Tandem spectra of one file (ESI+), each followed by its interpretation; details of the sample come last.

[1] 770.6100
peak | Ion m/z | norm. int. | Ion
1 | 262.2529 | 100 | C18H32N+
2 | 59.0497 | 19 | C3H7O+
3 | 572.5405 | 13 | C38H70NO2+ (loss of C6H14O7)
4 | 95.0856 | 9 | C7H11+
5 | 280.2637 | 7 | C18H34NO+
6 | 590.5550 | 6 | C38H72NO3+ (loss of C6H12O6)
7 | 93.0698 | 6 | C7H9+
8 | 81.0701 | 6 | C6H9+
9 | 121.1013 | 6 | 
10 | 263.2567 | 6 | 
Which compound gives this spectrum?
Likely formula C44H83NO9 ([M+H]+, ion C44H84NO9+). Likely class: Sphingolipids. Eluted at 7.3 min.

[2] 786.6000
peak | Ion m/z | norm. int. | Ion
1 | 184.0735 | 100 | C5H15NO4P+
2 | 260.2373 | 21 | C18H30N+
3 | 59.0496 | 20 | C3H7O+
4 | 81.0702 | 17 | C6H9+
5 | 95.0855 | 15 | C7H11+
6 | 86.0965 | 12 | C5H12N+
7 | 227.1280 | 11 | C12H19O4+
8 | 83.0857 | 10 | C6H11+
9 | 97.1013 | 10 | C7H13+
10 | 109.1011 | 9 | C8H13+
Best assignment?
Fragments are those of a phosphatidylcholine. Mass fits PC 36:2, C44H84NO8P, as [M+H]+. Eluted at 6.4 min.

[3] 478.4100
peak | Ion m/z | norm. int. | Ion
1 | 171.1381 | 100 | C10H19O2+
2 | 311.2939 | 96 | 
3 | 199.1693 | 70 | C12H23O2+
4 | 415.3573 | 14 | 
5 | 95.0856 | 14 | C7H11+
6 | 57.0704 | 13 | C4H9+
7 | 81.0701 | 13 | C6H9+
8 | 71.0859 | 12 | C5H11+
9 | 109.1012 | 9 | C8H13+
10 | 312.2972 | 8 | 
Best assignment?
Likely formula C26H52O6 ([M+NH4]+, ion C26H56NO6+). Likely class: Fatty Acyls. Eluted at 6.0 min.
Chance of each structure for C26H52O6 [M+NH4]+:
  2-[2-[2-(2-octoxyethoxy)ethoxy]ethoxy]ethyl decanoate, CCCCCCCCCC(=O)OCCOCCOCCOCCOCCCCCCCC, p=8%
  2-[2-[2-(2-hydroxyethoxy)ethoxy]ethoxy]ethyl octadecanoate, CCCCCCCCCCCCCCCCCC(=O)OCCOCCOCCOCCO, p=6%
  2-[2-[2-(2-decoxyethoxy)ethoxy]ethoxy]ethyl octanoate, CCCCCCCCCCOCCOCCOCCOCCOC(=O)CCCCCCC, p=4%
  none of these, p=82%

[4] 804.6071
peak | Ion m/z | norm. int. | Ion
1 | 89.0598 | 100 | C4H9O2+
2 | 133.0860 | 50 | 
3 | 71.0859 | 26 | C5H11+
4 | 57.0704 | 22 | C4H9+
5 | 184.0734 | 18 | C9H12O4+•
6 | 177.1123 | 17 | C8H17O4+
7 | 85.1013 | 16 | C6H13+
8 | 87.0442 | 14 | C4H7O2+
9 | 73.0651 | 12 | C4H9O+
10 | 117.0911 | 10 | C6H13O2+
Identity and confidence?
Likely formula C40H82O14 ([M+NH4]+, ion C40H86NO14+). Likely class: Organooxygen compounds. Eluted at 5.7 min.
Chance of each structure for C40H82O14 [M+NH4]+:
  CCCCCCCCCCCCCCOCCOCCOCCOCCOCCOCCOCCOCCOCCOCCOCCOCCOCCO, p=51%
  none of these, p=49%

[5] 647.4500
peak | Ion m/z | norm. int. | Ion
1 | 647.4488 | 100 | C36H64NaO8+ precursor
2 | 391.2081 | 19 | C20H32NaO6+
3 | 115.9644 | 14 | 
4 | 335.1829 | 12 | C17H28NaO5+
5 | 59.0497 | 12 | C3H7O+
6 | 236.9477 | 9 | 
7 | 334.1712 | 8 | 
8 | 213.9314 | 8 | 
9 | 333.1666 | 8 | C17H26NaO5+
10 | 81.0700 | 5 | C6H9+
What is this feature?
Likely formula C36H64O8 ([M+Na]+, ion C36H64NaO8+). Eluted at 6.9 min.

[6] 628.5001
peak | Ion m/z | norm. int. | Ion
1 | 89.0598 | 100 | C4H9O2+
2 | 133.0860 | 49 | 
3 | 71.0859 | 28 | C5H11+
4 | 57.0704 | 25 | C4H9+
5 | 85.1013 | 19 | C6H13+
6 | 177.1122 | 15 | C8H17O4+
7 | 73.0651 | 8 | C4H9O+
8 | 87.0442 | 7 | C4H7O2+
9 | 117.0910 | 7 | C6H13O2+
10 | 97.1013 | 7 | C7H13+
Best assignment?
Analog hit: Polidocanol | CCCCCCCCCCCCOCCOCCOCCOCCOCCOCCOCCOCCOCCO | [M+NH4]+ | delta +28.0313 | +C2H4. 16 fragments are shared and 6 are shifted. Formula C32H66O10, [M+NH4]+. Most simply C2H4 more (chain two carbons longer, or two methyls), position undetermined. The formula is firmer than the structure. Eluted at 5.7 min.

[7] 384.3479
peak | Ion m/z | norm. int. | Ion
1 | 349.3103 | 100 | C23H41O2+ (loss of H2O + NH3)
2 | 95.0856 | 43 | C7H11+
3 | 81.0701 | 36 | C6H9+
4 | 367.3214 | 33 | C23H43O3+ (loss of NH3)
5 | 121.1012 | 29 | 
6 | 109.1013 | 28 | C8H13+
7 | 135.1168 | 24 | C10H15+
8 | 83.0857 | 24 | C6H11+
9 | 71.0859 | 24 | C5H11+
10 | 97.1013 | 21 | C7H13+
Identity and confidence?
Level 3: related to FA 22:1 amide, with +CH2O2 (+46.0055 Da). (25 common, 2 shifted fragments) Formula C23H45NO3, [M+H]+. Treat the relationship as a lead only. Eluted at 5.8 min.

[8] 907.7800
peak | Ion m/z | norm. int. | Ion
1 | 81.0702 | 100 | C6H9+
2 | 95.0855 | 98 | C7H11+
3 | 67.0547 | 65 | C5H7+
4 | 109.1012 | 65 | C8H13+
5 | 57.0704 | 58 | C4H9+
6 | 69.0703 | 56 | C5H9+
7 | 83.0857 | 55 | C6H11+
8 | 97.1012 | 43 | C7H13+
9 | 907.7784 | 42 | C57H104NaO6+ precursor
10 | 59.0496 | 42 | C3H7O+
Which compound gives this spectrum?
Tentative composition C57H104NaO6+. Eluted at 7.4 min.

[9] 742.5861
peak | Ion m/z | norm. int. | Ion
1 | 262.2530 | 100 | C18H32N+
2 | 59.0497 | 17 | C3H7O+
3 | 544.5095 | 13 | C36H66NO2+ (loss of C6H14O7)
4 | 250.2532 | 9 | C17H32N+
5 | 81.0702 | 8 | C6H9+
6 | 57.0341 | 7 | C3H5O+
7 | 280.2634 | 7 | C18H34NO+
8 | 95.0857 | 7 | C7H11+
9 | 94.0653 | 6 | C6H8N+
10 | 263.2572 | 6 | 
What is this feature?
Lipid HexCer 36:2;O3 (C42H79NO9, [M+H]+); chains and positions are not fixed. Eluted at 6.8 min.

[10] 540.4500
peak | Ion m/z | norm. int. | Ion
1 | 89.0598 | 100 | 
2 | 133.0859 | 54 | 
3 | 71.0859 | 24 | C5H11+
4 | 57.0704 | 21 | C4H9+
5 | 85.1013 | 16 | C6H13+
6 | 177.1122 | 15 | 
7 | 327.2011 | 13 | C14H31O8+
8 | 340.3212 | 11 | 
9 | 123.1168 | 6 | C9H15+
10 | 73.0651 | 5 | C4H9O+
Identity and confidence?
Likely formula C28H58O8 ([M+NH4]+, ion C28H62NO8+). Likely class: Organooxygen compounds. Eluted at 5.7 min.
Chance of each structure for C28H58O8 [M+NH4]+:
  CCCCCCCCCCCCCCOCCOCCOCCOCCOCCOCCOCCO, p=48%
  none of these, p=52%

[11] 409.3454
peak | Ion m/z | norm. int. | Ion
1 | 409.3473 | 100 | C29H45O+ precursor
2 | 255.2106 | 91 | C19H27+ (loss of C10H18O)
3 | 185.1326 | 54 | C14H17+
4 | 95.0856 | 52 | C7H11+
5 | 323.2729 | 45 | C24H35+ (loss of C5H10O)
6 | 159.1169 | 41 | C12H15+
7 | 81.0701 | 40 | C6H9+
8 | 324.2809 | 39 | C24H36+•
9 | 391.3549 | 34 | 
10 | 109.1013 | 34 | C8H13+
What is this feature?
Tentative composition C29H45O+. Eluted at 6.0 min.

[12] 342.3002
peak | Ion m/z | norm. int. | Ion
1 | 307.2627 | 100 | C20H35O2+ (loss of H2O + NH3)
2 | 95.0856 | 34 | C7H11+
3 | 325.2740 | 33 | C20H37O3+ (loss of NH3)
4 | 81.0701 | 32 | C6H9+
5 | 57.0704 | 24 | C4H9+
6 | 119.0856 | 24 | C9H11+
7 | 71.0859 | 23 | C5H11+
8 | 121.1012 | 22 | 
9 | 135.1168 | 21 | C10H15+
10 | 289.2523 | 20 | C20H33O+ (loss of 2 H2O + NH3)
What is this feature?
Composition C20H40NO3+; not identified further. Eluted at 5.6 min.

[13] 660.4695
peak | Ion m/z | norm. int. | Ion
1 | 227.1280 | 100 | C12H19O4+
2 | 125.0962 | 58 | 
3 | 189.1122 | 51 | C9H17O4+
4 | 97.1012 | 45 | C7H13+
5 | 455.3365 | 37 | C26H47O6+
6 | 397.2224 | 36 | 
7 | 415.2328 | 28 | C21H35O8+
8 | 83.0857 | 26 | C6H11+
9 | 95.0856 | 26 | C7H11+
10 | 81.0701 | 20 | C6H9+
Best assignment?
Likely formula C35H62O10 ([M+NH4]+, ion C35H66NO10+). Eluted at 5.7 min.

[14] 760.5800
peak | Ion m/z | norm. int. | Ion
1 | 89.0598 | 100 | 
2 | 184.0734 | 74 | C5H15NO4P+
3 | 133.0859 | 46 | 
4 | 71.0859 | 26 | C5H11+
5 | 57.0704 | 25 | C4H9+
6 | 85.1013 | 18 | C6H13+
7 | 177.1123 | 13 | 
8 | 87.0442 | 12 | C4H7O2+
9 | 73.0651 | 10 | C4H9O+
10 | 117.0910 | 10 | C6H13O2+
Best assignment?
Lipid: PC 34:1 (C42H82NO8P, [M+H]+). Eluted at 5.7 min.

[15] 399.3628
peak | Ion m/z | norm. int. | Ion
1 | 399.3598 | 100 | C28H47O+ precursor
2 | 109.0649 | 46 | C7H9O+
3 | 97.0649 | 42 | C6H9O+
4 | 73.0288 | 31 | 
5 | 381.3516 | 25 | C28H45+ (loss of H2O)
6 | 95.0856 | 24 | C7H11+
7 | 89.0597 | 23 | 
8 | 133.0859 | 22 | 
9 | 69.0701 | 20 | C5H9+
10 | 109.1013 | 12 | C8H13+
Best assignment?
Likely formula C28H46O ([M+H]+, ion C28H47O+). Likely class: Steroids and steroid derivatives. Eluted at 7.3 min.
Chance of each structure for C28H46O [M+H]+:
  campest-4-en-3-one, CC(C)C(C)CCC(C)C1CCC2C3CCC4=CC(=O)CCC4(C)C3CCC12C, p=8%
  CC(C)CCCC(C)C1CCC2C3C(C)C=C4CC(=O)CCC4(C)C3CCC12C, p=4%
  none of these, p=88%

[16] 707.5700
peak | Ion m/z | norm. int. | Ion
1 | 566.5508 | 100 | C36H72NO3+ (loss of C2H8NO4P)
2 | 340.3208 | 18 | C21H42NO2+
3 | 184.0737 | 15 | C5H15NO4P+
4 | 567.5541 | 13 | 
5 | 95.0856 | 12 | C7H11+
6 | 81.0702 | 9 | C6H9+
7 | 322.3104 | 7 | C21H40NO+
8 | 67.0546 | 7 | C5H7+
9 | 548.5396 | 7 | C36H70NO2+ (loss of C2H10NO5P)
10 | 534.5254 | 6 | C35H68NO2+ (loss of C3H12NO5P)
Identity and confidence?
Composition C38H80N2O7P+; not identified further. Likely class: Organic phosphoric acids and derivatives. Eluted at 7.7 min.

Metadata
Species: Homo sapiens
MS platform: Q Exactive
Preparation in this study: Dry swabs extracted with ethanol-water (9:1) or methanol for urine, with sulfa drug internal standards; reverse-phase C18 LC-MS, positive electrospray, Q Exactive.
Material: vagina
Clinical group: healthy
Method: C18 positive ESI, Q Exactive
Extract: ethanol-water (9:1)
Study: Amerindians UrbanizationGradient
Accession: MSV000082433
